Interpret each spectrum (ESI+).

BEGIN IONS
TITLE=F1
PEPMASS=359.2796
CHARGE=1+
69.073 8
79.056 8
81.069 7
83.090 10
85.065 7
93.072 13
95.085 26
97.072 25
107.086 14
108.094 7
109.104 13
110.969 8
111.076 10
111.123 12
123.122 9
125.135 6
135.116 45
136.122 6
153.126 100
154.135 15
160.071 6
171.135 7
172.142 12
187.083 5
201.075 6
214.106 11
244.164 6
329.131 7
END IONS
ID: Composition C20H39O5+; not identified further. Confidence 0.95. Eluted at 316 s.
Assigned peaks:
  153.126 C10H17O+
  135.116 C10H15+
  107.086 C8H11+
  95.085 C7H11+
  85.065 C5H9O+
  81.069 C6H9+
  79.056 C6H7+

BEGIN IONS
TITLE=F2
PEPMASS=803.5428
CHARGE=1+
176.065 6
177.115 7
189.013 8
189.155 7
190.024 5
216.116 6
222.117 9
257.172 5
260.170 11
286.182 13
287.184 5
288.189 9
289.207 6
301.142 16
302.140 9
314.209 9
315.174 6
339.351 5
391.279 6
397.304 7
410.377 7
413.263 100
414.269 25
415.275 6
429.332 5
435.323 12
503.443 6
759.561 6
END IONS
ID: Composition C48H76NaO8+; not identified further. Confidence 0.97. Eluted at 431 s.
Assigned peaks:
  759.561 C47H76NaO6+ loss of CO2
  413.263 C24H38NaO4+
  397.304 C25H42NaO2+
  391.279 C22H40NaO4+

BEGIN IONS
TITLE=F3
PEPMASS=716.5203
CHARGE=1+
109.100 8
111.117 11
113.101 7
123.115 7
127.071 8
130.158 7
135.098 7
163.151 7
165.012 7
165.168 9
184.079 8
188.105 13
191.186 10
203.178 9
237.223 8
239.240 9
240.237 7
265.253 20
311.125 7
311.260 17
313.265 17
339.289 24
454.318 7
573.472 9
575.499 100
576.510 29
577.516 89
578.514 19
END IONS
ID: Composition C39H75NO8P+; not identified further. Class: Glycerophospholipids. Confidence 0.98. Eluted at 510 s.
Assigned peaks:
  578.514 C36H68NO4+ loss of C3H7O4P
  576.510 C33H71NO4P+ loss of C6H4O4
  575.499 C37H67O4+ loss of C2H8NO4P
  339.289 C21H39O3+
  311.260 C19H35O3+
  265.253 C18H33O+
  237.223 C16H29O+
  203.178 C15H23+
  130.158 C8H20N+
  123.115 C9H15+
  111.117 C8H15+
  109.100 C8H13+

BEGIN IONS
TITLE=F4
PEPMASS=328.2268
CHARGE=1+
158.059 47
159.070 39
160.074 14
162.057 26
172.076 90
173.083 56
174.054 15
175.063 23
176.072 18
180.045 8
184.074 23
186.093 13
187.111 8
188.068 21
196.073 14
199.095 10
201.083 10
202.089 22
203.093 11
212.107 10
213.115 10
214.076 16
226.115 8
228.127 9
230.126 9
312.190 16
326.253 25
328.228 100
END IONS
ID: Composition C21H30NO2+; not identified further. Confidence 0.97. Eluted at 300 s.
Assigned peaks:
  328.228 precursor
  212.107 C14H14NO+ loss of C7H16O
  187.111 C13H15O+ loss of C8H15NO
  186.093 C12H12NO+ loss of C9H18O
  184.074 C12H10NO+ loss of C9H20O
  176.072 C10H10NO2+ loss of C11H20
  174.054 C10H8NO2+ loss of C11H22
  172.076 C11H10NO+ loss of C10H20O
  162.057 C9H8NO2+ loss of C12H22
  158.059 C10H8NO+ loss of C11H22O

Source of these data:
Source: Pseudomonas aeruginosa
MS platform: microTOF LC
This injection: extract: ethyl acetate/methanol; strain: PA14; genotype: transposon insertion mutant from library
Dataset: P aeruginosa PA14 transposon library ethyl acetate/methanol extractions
